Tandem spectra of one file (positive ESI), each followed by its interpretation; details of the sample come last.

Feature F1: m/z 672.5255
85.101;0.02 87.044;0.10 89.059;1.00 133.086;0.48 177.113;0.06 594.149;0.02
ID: Likely formula C34H70O11 ([M+NH4]+, ion C34H74NO11+). Elutes at 15.2 min.
Ranked candidates for C34H70O11 [M+NH4]+: CCCCCCCCCCCCCCOCCOCCOCCOCCOCCOCCOCCOCCOCCOCCO, p=28%; CCCCCCCCCCCCC(C)OCCOCCOCCOCCOCCOCCOCCOCCOCCOCCO (in silico), p=5%; something else, p=67%
Peak formulas, by exact mass: 177.113: C8H17O4+; 133.086: C6H13O3+; 89.059: C4H9O2+; 87.044: C4H7O2+

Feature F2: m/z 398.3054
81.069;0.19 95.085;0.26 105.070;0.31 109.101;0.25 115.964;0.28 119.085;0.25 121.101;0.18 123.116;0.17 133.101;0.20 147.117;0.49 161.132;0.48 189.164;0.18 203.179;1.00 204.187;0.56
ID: The ion is C26H40NO2+. Elutes at 14.6 min.
Peak formulas, by exact mass: 204.187: C15H24+•; 203.179: C15H23+; 189.164: C14H21+; 161.132: C12H17+; 147.117: C11H15+; 133.101: C10H13+; 123.116: C9H15+; 121.101: C9H13+; 119.085: C9H11+; 109.101: C8H13+; 105.070: C8H9+; 95.085: C7H11+; 81.069: C6H9+

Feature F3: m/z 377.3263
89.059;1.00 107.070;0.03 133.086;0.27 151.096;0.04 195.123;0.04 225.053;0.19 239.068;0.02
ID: Likely formula C21H44O5 ([M+H]+, ion C21H45O5+). Elutes at 14.5 min.
Ranked candidates for C21H44O5 [M+H]+: 2-[2-[2-(2-tridecoxyethoxy)ethoxy]ethoxy]ethanol, CCCCCCCCCCCCCOCCOCCOCCOCCO, p=37%; something else, p=63%
Peak formulas, by exact mass: 195.123: C8H19O5+

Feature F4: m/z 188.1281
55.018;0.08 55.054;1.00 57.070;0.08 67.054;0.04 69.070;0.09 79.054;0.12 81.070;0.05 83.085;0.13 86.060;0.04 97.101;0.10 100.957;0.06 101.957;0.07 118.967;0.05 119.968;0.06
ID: The ion is C9H18NO3+. Elutes at 14.8 min.
Peak formulas, by exact mass: 97.101: C7H13+; 86.060: C4H8NO+; 83.085: C6H11+; 81.070: C6H9+; 79.054: C6H7+; 69.070: C5H9+; 57.070: C4H9+; 55.054: C4H7+; 55.018: C3H3O+

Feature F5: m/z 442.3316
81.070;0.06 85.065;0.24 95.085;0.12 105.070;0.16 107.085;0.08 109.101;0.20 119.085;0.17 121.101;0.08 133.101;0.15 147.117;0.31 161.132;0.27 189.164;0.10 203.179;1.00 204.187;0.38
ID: Likely formula C28H40O3 ([M+NH4]+, ion C28H44NO3+). Elutes at 14.9 min.
Peak formulas, by exact mass: 204.187: C15H24+•; 203.179: C15H23+; 189.164: C14H21+; 161.132: C12H17+; 147.117: C11H15+; 133.101: C10H13+; 121.101: C9H13+; 119.085: C9H11+; 109.101: C8H13+; 107.085: C8H11+; 105.070: C8H9+; 95.085: C7H11+; 85.065: C5H9O+; 81.070: C6H9+

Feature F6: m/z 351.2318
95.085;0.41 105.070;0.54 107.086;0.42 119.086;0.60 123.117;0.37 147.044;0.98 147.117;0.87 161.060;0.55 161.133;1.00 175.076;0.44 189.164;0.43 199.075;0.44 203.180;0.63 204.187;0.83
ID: Tentative composition C24H31O2+. Elutes at 14.9 min.
Peak formulas, by exact mass: 204.187: C15H24+•; 203.180: C15H23+; 199.075: C13H11O2+; 189.164: C14H21+; 175.076: C11H11O2+; 161.133: C12H17+; 161.060: C10H9O2+; 147.117: C11H15+; 147.044: C9H7O2+; 123.117: C9H15+; 119.086: C9H11+; 107.086: C8H11+; 105.070: C8H9+; 95.085: C7H11+

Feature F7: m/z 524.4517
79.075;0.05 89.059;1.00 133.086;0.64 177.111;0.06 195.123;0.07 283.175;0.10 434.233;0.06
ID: Likely formula C28H58O7 ([M+NH4]+, ion C28H62NO7+). Elutes at 15.0 min.
Ranked candidates for C28H58O7 [M+NH4]+: CCCCCCCCCCCCCCCCOCCOCCOCCOCCOCCOCCO, p=45%; CCCCCCCCCCCCCCC(C)OCCOCCOCCOCCOCCOCCO (in silico), p=4%; something else, p=51%
Peak formulas, by exact mass: 283.175: C12H27O7+

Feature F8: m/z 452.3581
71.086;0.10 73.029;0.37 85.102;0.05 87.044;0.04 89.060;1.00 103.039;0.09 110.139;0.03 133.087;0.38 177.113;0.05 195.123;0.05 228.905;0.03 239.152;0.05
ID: Likely formula C23H46O7 ([M+NH4]+, ion C23H50NO7+). Elutes at 14.8 min.
Ranked candidates for C23H46O7 [M+NH4]+: C=CCCCCCCCCCOCCOCCOCCOCCOCCOCCO, p=9%; CCCCCCCCCCCCC(=O)OCCOCCOCCOCCOCCO (in silico), p=5%; something else, p=86%
Peak formulas, by exact mass: 195.123: C8H19O5+; 133.087: C6H13O3+; 103.039: C4H7O3+; 89.060: C4H9O2+; 87.044: C4H7O2+; 85.102: C6H13+; 73.029: C3H5O2+; 71.086: C5H11+

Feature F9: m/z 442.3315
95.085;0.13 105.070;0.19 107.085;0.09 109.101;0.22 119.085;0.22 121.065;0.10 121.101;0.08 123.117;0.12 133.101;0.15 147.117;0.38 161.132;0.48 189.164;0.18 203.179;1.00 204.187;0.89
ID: Likely formula C28H40O3 ([M+NH4]+, ion C28H44NO3+). Elutes at 14.5 min.
Peak formulas, by exact mass: 204.187: C15H24+•; 203.179: C15H23+; 189.164: C14H21+; 161.132: C12H17+; 147.117: C11H15+; 133.101: C10H13+; 123.117: C9H15+; 121.101: C9H13+; 121.065: C8H9O+; 119.085: C9H11+; 109.101: C8H13+; 107.085: C8H11+; 105.070: C8H9+; 95.085: C7H11+

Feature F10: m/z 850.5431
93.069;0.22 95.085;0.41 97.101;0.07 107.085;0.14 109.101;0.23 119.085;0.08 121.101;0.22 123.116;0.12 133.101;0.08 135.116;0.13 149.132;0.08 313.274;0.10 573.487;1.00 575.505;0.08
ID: [M+NH4]+ of PI 34:3, C43H77O13P (rule-based lipid annotation). Elutes at 14.8 min.
Peak formulas, by exact mass: 573.487: C37H65O4+; 313.274: C19H37O3+; 149.132: C11H17+; 135.116: C10H15+; 133.101: C10H13+; 123.116: C9H15+; 121.101: C9H13+; 119.085: C9H11+; 109.101: C8H13+; 107.085: C8H11+; 97.101: C7H13+; 95.085: C7H11+; 93.069: C7H9+

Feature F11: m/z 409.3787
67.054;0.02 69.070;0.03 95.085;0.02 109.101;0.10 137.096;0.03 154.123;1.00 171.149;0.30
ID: Likely formula C25H48N2O2 ([M+H]+, ion C25H49N2O2+). Elutes at 14.9 min.
Peak formulas, by exact mass: 171.149: C9H19N2O+; 154.123: C9H16NO+; 109.101: C8H13+

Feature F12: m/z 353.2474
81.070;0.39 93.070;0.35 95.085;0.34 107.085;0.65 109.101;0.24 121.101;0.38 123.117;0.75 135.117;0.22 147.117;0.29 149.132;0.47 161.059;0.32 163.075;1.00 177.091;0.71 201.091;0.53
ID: Tentative composition C24H33O2+. Elutes at 14.6 min.
Peak formulas, by exact mass: 201.091: C13H13O2+; 177.091: C11H13O2+; 163.075: C10H11O2+; 161.059: C10H9O2+; 149.132: C11H17+; 147.117: C11H15+; 135.117: C10H15+; 123.117: C9H15+; 121.101: C9H13+; 109.101: C8H13+; 107.085: C8H11+; 95.085: C7H11+; 93.070: C7H9+; 81.070: C6H9+

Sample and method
Organism: Piper
Acquired on: Orbitrap ID-X
Study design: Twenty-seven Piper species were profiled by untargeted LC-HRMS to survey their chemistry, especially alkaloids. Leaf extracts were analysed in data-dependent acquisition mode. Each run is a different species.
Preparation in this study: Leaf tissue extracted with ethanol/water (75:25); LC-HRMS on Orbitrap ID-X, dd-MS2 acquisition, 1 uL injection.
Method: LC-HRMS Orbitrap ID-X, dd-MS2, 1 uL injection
Material: leaf
Extract: ethanol/water 75:25
Title: Piper Plants LC-HRMS Screening
Accession: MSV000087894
